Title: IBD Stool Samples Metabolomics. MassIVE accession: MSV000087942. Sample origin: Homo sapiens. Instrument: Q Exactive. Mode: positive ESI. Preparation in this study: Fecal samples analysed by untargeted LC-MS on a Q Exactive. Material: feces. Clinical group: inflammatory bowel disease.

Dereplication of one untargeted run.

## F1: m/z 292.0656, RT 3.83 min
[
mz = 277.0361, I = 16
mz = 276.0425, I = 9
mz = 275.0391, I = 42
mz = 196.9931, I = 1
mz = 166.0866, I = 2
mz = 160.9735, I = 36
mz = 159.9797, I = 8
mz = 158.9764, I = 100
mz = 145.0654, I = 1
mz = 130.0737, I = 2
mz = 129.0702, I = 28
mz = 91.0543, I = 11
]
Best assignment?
Composition C16H16Cl2N+; not identified further. Class: Tetralins.
Peak formulas, by exact mass: 275.0391: C16H13Cl2+; 158.9764: C7H5Cl2+; 129.0702: C10H9+; 91.0543: C7H7+

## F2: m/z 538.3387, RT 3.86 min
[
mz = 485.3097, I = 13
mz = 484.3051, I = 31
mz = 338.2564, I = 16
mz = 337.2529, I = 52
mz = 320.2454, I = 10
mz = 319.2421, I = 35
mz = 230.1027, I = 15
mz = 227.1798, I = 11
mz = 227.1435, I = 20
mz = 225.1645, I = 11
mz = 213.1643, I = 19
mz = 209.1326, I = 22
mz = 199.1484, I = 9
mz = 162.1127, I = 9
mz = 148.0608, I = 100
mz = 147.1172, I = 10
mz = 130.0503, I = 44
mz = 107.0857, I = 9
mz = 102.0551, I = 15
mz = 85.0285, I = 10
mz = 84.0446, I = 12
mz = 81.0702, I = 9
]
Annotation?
Level 3: C29H47NO8 | [M+H]+ | Glu-CA or isomer | CC(CCC(=O)NC(CCC(=O)O)C(=O)O)C1CCC2C3C(O)CC4CC(O)CCC4(C)C3CC(O)C12C Ambiguous: Glu-aMCA (CC(CCC(=O)NC(CCC(=O)O)C(=O)O)C1CCC2C3C(O)C(O)C4CC(O)CCC4(C)C3CCC12C) fits too.
Peak formulas, by exact mass: 484.3051: C29H42NO5+; 230.1027: C10H16NO5+; 227.1798: C17H23+; 227.1435: C16H19O+; 225.1645: C17H21+; 213.1643: C16H21+; 209.1326: C16H17+; 199.1484: C15H19+; 148.0608: C5H10NO4+; 147.1172: C11H15+; 130.0503: C5H8NO3+; 107.0857: C8H11+; 102.0551: C4H8NO2+; 84.0446: C4H6NO+

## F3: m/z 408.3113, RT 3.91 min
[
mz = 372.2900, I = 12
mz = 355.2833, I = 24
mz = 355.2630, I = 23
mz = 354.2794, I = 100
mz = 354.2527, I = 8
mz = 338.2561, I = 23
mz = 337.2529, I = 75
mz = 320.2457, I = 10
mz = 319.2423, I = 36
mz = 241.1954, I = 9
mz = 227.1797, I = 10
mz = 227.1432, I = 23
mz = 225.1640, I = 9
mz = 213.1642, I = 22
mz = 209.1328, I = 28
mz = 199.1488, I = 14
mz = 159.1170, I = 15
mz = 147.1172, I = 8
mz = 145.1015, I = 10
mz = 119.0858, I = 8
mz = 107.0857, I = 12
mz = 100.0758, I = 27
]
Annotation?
Level 3: related to the [M+H]+ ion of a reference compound, CC(CCC(=O)OCCN)C1CCC2C3C(O)CC4CC(O)CCC4(C)C3CC(O)C12C, with -C2H4O (-44.0262 Da). Formula C24H41NO4, [M+H]+. Treat the relationship as a lead only.
Peak formulas, by exact mass: 372.2900: C24H38NO2+; 355.2630: C24H35O2+; 354.2794: C24H36NO+; 337.2529: C24H33O+; 319.2423: C24H31+; 213.1642: C16H21+; 209.1328: C16H17+; 199.1488: C15H19+; 159.1170: C12H15+; 147.1172: C11H15+; 119.0858: C9H11+; 107.0857: C8H11+; 100.0758: C5H10NO+

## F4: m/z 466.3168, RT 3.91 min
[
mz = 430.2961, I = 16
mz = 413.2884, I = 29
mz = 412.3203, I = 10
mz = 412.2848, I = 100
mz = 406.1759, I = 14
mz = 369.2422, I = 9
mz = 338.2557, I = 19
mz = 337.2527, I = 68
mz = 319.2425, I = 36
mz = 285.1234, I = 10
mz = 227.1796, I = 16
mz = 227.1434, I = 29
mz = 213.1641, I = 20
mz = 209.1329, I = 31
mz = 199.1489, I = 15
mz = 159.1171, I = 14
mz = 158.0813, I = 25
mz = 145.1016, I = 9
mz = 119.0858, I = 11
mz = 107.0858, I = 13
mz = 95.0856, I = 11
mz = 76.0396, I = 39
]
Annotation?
Tentative: glycocholic acid (C26H43NO6, [M+H]+), CC(CCC(=O)NCC(=O)O)C1CCC2C3C(O)CC4CC(O)CCC4(C)C3CC(O)C12C, or a close isomer. Belongs to Steroids and steroid derivatives.
Peak formulas, by exact mass: 430.2961: C26H40NO4+; 412.2848: C26H38NO3+; 337.2527: C24H33O+; 319.2425: C24H31+; 227.1796: C17H23+; 227.1434: C16H19O+; 213.1641: C16H21+; 209.1329: C16H17+; 199.1489: C15H19+; 159.1171: C12H15+; 158.0813: C7H12NO3+; 145.1016: C11H13+; 119.0858: C9H11+; 107.0858: C8H11+; 95.0856: C7H11+; 76.0396: C2H6NO2+

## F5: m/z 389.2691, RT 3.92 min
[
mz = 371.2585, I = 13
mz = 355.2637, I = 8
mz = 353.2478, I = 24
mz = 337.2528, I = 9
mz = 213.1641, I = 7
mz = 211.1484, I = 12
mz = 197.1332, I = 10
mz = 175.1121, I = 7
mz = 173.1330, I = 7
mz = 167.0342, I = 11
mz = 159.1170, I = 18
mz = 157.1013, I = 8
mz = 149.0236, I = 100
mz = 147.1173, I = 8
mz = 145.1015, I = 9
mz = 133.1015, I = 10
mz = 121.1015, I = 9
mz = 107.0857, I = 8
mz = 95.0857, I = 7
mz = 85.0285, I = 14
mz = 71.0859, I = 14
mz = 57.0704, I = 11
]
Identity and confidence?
Composition C24H37O4+; not identified further.
Peak formulas, by exact mass: 371.2585: C24H35O3+; 353.2478: C24H33O2+; 213.1641: C16H21+; 211.1484: C16H19+; 197.1332: C15H17+; 175.1121: C12H15O+; 173.1330: C13H17+; 167.0342: C8H7O4+; 159.1170: C12H15+; 157.1013: C12H13+; 149.0236: C8H5O3+; 147.1173: C11H15+; 145.1015: C11H13+; 133.1015: C10H13+; 121.1015: C9H13+; 107.0857: C8H11+; 95.0857: C7H11+; 85.0285: C4H5O2+; 71.0859: C5H11+; 57.0704: C4H9+

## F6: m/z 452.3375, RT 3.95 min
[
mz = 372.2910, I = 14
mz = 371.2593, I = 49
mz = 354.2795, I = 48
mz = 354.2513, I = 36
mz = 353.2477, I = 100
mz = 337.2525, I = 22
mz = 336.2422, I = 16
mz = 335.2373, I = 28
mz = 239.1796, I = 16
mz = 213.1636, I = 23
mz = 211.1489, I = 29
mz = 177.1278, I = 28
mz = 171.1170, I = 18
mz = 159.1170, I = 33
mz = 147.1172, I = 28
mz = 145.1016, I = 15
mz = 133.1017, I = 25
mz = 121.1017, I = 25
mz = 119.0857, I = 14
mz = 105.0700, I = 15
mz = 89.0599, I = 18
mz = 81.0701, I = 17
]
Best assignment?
Tentative composition C26H46NO5+.
Peak formulas, by exact mass: 372.2910: C24H38NO2+; 371.2593: C24H35O3+; 354.2795: C24H36NO+; 353.2477: C24H33O2+; 337.2525: C24H33O+; 335.2373: C24H31O+; 239.1796: C18H23+; 213.1636: C16H21+; 211.1489: C16H19+; 177.1278: C12H17O+; 171.1170: C13H15+; 159.1170: C12H15+; 147.1172: C11H15+; 145.1016: C11H13+; 133.1017: C10H13+; 121.1017: C9H13+; 119.0857: C9H11+; 105.0700: C8H9+; 81.0701: C6H9+

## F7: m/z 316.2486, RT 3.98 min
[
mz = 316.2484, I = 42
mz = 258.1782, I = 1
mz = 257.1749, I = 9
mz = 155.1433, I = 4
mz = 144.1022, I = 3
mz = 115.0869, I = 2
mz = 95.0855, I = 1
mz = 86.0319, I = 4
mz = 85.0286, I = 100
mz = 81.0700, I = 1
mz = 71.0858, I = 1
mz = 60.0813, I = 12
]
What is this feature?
[M+H]+ of CAR 10:0, C17H33NO4; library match, given at the level the spectrum supports. Compound class: acylcarnitine.
Peak formulas, by exact mass: 316.2484: precursor; 257.1749: C14H25O4+; 155.1433: C10H19O+; 144.1022: C7H14NO2+; 95.0855: C7H11+; 85.0286: C4H5O2+; 81.0700: C6H9+; 71.0858: C5H11+; 60.0813: C3H10N+

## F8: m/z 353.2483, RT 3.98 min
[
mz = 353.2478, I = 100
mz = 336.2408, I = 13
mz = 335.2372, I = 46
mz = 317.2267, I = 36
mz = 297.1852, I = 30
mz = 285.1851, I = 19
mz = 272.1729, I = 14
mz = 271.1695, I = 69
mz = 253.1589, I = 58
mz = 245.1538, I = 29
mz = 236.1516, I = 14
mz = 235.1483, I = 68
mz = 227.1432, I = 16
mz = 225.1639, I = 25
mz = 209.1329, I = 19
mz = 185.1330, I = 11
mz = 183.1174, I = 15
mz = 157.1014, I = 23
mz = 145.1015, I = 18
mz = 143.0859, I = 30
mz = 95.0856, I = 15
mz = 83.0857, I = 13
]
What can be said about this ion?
Composition C24H33O2+; not identified further. Class: Steroids and steroid derivatives. Possibly an in-source product of F5.
Peak formulas, by exact mass: 353.2478: precursor; 335.2372: C24H31O+; 317.2267: C24H29+; 297.1852: C20H25O2+; 285.1851: C19H25O2+; 271.1695: C18H23O2+; 253.1589: C18H21O+; 245.1538: C16H21O2+; 235.1483: C18H19+; 227.1432: C16H19O+; 225.1639: C17H21+; 209.1329: C16H17+; 185.1330: C14H17+; 183.1174: C14H15+; 157.1014: C12H13+; 145.1015: C11H13+; 143.0859: C11H11+; 95.0856: C7H11+; 83.0857: C6H11+
